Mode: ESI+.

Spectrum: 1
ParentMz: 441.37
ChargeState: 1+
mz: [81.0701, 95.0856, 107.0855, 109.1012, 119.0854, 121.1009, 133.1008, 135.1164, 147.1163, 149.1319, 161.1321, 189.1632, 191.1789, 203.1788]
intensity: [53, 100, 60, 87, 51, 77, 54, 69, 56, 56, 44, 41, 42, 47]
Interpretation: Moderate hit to 22-Hydoxy-2-hopen-1-one, CC(C)(O)C1CCC2(C)C1CCC1(C)C2CCC2C3(C)C(=O)C=CC(C)(C)C3CCC21C; C30H48O2 as [M+H]+. The formula is firmer than the structure. It comes off at 459 s.
Annotated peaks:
81.0701 C6H9+
95.0856 C7H11+
107.0855 C8H11+
109.1012 C8H13+
119.0854 C9H11+
149.1319 C11H17+
161.1321 C12H17+
189.1632 C14H21+
191.1789 C14H23+
203.1788 C15H23+

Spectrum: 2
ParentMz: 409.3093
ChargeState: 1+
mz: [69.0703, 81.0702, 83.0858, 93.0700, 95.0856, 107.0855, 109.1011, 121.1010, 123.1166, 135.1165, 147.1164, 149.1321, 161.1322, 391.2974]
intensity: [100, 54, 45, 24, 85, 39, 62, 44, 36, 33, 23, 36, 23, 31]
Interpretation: No annotation. It comes off at 465 s.

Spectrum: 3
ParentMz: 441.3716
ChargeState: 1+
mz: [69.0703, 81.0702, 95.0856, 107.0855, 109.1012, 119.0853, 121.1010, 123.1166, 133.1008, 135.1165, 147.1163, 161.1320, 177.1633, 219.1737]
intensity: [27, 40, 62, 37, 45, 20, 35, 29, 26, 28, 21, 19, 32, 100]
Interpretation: C30H48O2, [M+H]+: 22-Hydoxy-2-hopen-1-one or an isomer (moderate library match). CC(C)(O)C1CCC2(C)C1CCC1(C)C2CCC2C3(C)C(=O)C=CC(C)(C)C3CCC21C. It comes off at 452 s.
Annotated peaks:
69.0703 C5H9+
81.0702 C6H9+
95.0856 C7H11+
107.0855 C8H11+
109.1012 C8H13+
119.0853 C9H11+
161.1320 C12H17+
177.1633 C13H21+
219.1737 C15H23O+

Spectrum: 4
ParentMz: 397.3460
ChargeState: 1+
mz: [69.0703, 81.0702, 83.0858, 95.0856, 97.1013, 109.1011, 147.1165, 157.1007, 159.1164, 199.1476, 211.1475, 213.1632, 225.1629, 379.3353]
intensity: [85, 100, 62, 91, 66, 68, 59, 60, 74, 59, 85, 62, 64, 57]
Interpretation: [M+H]+ of C28H44O. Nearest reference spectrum ergocalciferol, C=C1CCC(O)CC1=CC=C1CCCC2(C)C1CCC2C(C)C=CC(C)C(C)C; the fit is partial, so an isomer is as likely. Alternative with the same formula: Ergosterol (CC(C)C(C)C=CC(C)C1CCC2C3=CC=C4CC(O)CCC4(C)C3CCC21C). Class: Steroids and steroid derivatives. It comes off at 457 s.
Annotated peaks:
69.0703 C5H9+
81.0702 C6H9+
83.0858 C6H11+
95.0856 C7H11+
97.1013 C7H13+
109.1011 C8H13+
157.1007 C12H13+
199.1476 C15H19+ (loss of C13H26O)
213.1632 C16H21+ (loss of C12H24O)
379.3353 C28H43+ (loss of H2O)

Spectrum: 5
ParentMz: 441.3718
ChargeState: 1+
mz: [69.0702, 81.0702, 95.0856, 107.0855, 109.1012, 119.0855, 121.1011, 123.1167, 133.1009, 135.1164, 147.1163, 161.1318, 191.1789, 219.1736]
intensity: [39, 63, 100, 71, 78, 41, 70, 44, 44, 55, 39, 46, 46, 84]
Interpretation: C30H48O2, [M+H]+: 22-Hydoxy-2-hopen-1-one or an isomer (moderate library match). C1CC2C(C(C)(C)O)CCC2(C)C2CCC3C4(C)C(=O)C=CC(C)(C)C4CCC3(C)C12C. It comes off at 463 s.
Annotated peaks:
69.0702 C5H9+
81.0702 C6H9+
95.0856 C7H11+
107.0855 C8H11+
109.1012 C8H13+
119.0855 C9H11+
161.1318 C12H17+
191.1789 C14H23+
219.1736 C15H23O+

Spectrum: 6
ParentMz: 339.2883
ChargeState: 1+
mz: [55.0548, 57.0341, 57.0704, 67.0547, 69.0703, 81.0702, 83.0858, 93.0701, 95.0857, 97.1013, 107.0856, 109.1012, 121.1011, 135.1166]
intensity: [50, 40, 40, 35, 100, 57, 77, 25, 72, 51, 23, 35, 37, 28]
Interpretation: MG 18:1, C21H40O4, [M+H-H2O]+ (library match). Belongs to monoacylglycerol. It comes off at 451 s.
Annotated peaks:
55.0548 C4H7+
57.0341 C3H5O+
57.0704 C4H9+
67.0547 C5H7+
69.0703 C5H9+
81.0702 C6H9+
83.0858 C6H11+
93.0701 C7H9+
95.0857 C7H11+
97.1013 C7H13+
107.0856 C8H11+
109.1012 C8H13+

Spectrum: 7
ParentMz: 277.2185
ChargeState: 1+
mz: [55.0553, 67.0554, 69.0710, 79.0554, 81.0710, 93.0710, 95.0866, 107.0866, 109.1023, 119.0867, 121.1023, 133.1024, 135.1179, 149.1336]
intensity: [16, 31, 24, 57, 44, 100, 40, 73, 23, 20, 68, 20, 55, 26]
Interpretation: C18H30O3, seen as [M+H-H2O]+: FA 18:3;O. Class: fatty acid. It comes off at 446 s.
Annotated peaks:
55.0553 C4H7+
67.0554 C5H7+
69.0710 C5H9+
79.0554 C6H7+ (loss of C12H22O2)
81.0710 C6H9+ (loss of C12H20O2)
93.0710 C7H9+ (loss of C11H20O2)
95.0866 C7H11+ (loss of C11H18O2)
107.0866 C8H11+ (loss of C10H18O2)
109.1023 C8H13+ (loss of C10H16O2)
119.0867 C9H11+ (loss of C9H18O2)
149.1336 C11H17+ (loss of C7H12O2)

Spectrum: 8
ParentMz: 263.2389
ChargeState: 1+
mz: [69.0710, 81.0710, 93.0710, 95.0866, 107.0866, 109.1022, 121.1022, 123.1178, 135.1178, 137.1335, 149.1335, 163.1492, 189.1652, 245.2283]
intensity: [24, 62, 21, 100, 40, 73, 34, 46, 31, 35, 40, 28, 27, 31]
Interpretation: Lipid FA 18:2 (C18H32O2, [M+H-H2O]+), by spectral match. It comes off at 438 s.
Annotated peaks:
81.0710 C6H9+ (loss of C12H22O)
93.0710 C7H9+ (loss of C11H22O)
95.0866 C7H11+ (loss of C11H20O)
107.0866 C8H11+ (loss of C10H20O)
109.1022 C8H13+ (loss of C10H18O)
137.1335 C10H17+ (loss of C8H14O)
149.1335 C11H17+ (loss of C7H14O)
163.1492 C12H19+ (loss of C6H12O)
189.1652 C14H21+ (loss of C4H10O)
245.2283 C18H29+ (loss of H2O)

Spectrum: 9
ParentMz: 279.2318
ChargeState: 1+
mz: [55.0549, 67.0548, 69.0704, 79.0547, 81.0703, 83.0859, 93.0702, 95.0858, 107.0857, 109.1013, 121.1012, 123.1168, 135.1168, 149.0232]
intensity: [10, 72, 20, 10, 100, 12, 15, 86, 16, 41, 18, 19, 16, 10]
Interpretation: [M+H-H2O]+ of FA 18:2;O, C18H32O3; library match, given at the level the spectrum supports. Belongs to fatty acid. It comes off at 431 s.
Annotated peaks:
55.0549 C4H7+
67.0548 C5H7+
69.0704 C5H9+
79.0547 C6H7+
81.0703 C6H9+ (loss of C12H22O2)
83.0859 C6H11+ (loss of C12H20O2)
93.0702 C7H9+ (loss of C11H22O2)
95.0858 C7H11+ (loss of C11H20O2)
107.0857 C8H11+ (loss of C10H20O2)
109.1013 C8H13+ (loss of C10H18O2)

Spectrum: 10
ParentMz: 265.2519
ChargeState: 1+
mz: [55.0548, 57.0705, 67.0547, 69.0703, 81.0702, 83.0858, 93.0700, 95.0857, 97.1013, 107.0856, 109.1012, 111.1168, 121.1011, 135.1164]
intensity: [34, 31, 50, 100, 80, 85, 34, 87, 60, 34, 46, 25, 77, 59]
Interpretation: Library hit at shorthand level: FA 18:1 | C18H34O2 | [M+H-H2O]+. The chain is known only by its carbons and double bonds. It comes off at 451 s.
Annotated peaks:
55.0548 C4H7+
57.0705 C4H9+
67.0547 C5H7+ (loss of C13H26O)
69.0703 C5H9+ (loss of C13H24O)
81.0702 C6H9+ (loss of C12H24O)
83.0858 C6H11+ (loss of C12H22O)
93.0700 C7H9+ (loss of C11H24O)
95.0857 C7H11+ (loss of C11H22O)
97.1013 C7H13+ (loss of C11H20O)
107.0856 C8H11+ (loss of C10H22O)
109.1012 C8H13+ (loss of C10H20O)
111.1168 C8H15+ (loss of C10H18O)

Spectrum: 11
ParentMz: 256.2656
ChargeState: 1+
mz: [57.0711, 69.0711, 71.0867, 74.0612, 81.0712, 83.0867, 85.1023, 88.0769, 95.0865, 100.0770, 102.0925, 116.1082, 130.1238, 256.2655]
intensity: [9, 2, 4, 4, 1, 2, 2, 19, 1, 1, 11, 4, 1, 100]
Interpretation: Palmitamide, C16H33NO, [M+H]+, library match (level 2). SMILES CCCCCCCCCCCCCCCC(N)=O The spectrum does not place double bonds or branches. It comes off at 427 s.
Annotated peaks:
57.0711 C4H9+ (loss of C12H25NO)
69.0711 C5H9+ (loss of C11H25NO)
71.0867 C5H11+ (loss of C11H23NO)
74.0612 C3H8NO+ (loss of C13H26)
81.0712 C6H9+ (loss of C10H25NO)
83.0867 C6H11+ (loss of C10H23NO)
85.1023 C6H13+ (loss of C10H21NO)
88.0769 C4H10NO+ (loss of C12H24)
95.0865 C7H11+ (loss of C9H23NO)
100.0770 C5H10NO+ (loss of C11H24)
102.0925 C5H12NO+ (loss of C11H22)
116.1082 C6H14NO+ (loss of C10H20)
130.1238 C7H16NO+ (loss of C9H18)
256.2655 C16H34NO+ (precursor)

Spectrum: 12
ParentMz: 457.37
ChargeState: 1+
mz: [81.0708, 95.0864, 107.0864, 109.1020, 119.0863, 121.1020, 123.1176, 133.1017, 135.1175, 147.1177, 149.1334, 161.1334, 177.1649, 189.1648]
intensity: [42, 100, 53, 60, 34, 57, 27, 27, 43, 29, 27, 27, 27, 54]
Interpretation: Tentative: Ursolic acid (C30H48O3, [M+H]+), C12=CCC3C4(C)CCC(O)C(C)(C)C4CCC3(C)C1(C)CCC1(C(=O)O)CCC(C)C(C)C21, or a close isomer. Ambiguous: Oleanolic acid (CC1(C)CCC2(C(=O)O)CCC3(C)C(=CCC4C5(C)CCC(O)C(C)(C)C5CCC43C)C2C1) fits too. It comes off at 435 s.
Annotated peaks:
81.0708 C6H9+
95.0864 C7H11+
107.0864 C8H11+
109.1020 C8H13+
119.0863 C9H11+
149.1334 C11H17+
161.1334 C12H17+
177.1649 C13H21+
189.1648 C14H21+

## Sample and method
Sample origin: Euphorbiaceae
Mass spectrometer: Q-Exactive Plus
Preparation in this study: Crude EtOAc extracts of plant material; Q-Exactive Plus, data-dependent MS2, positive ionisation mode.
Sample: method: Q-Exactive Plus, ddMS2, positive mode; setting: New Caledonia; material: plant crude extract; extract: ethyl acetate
Study: New Caledonian Euphorbiaceae part1
Tags: euphorbiaceae, new-caledonia
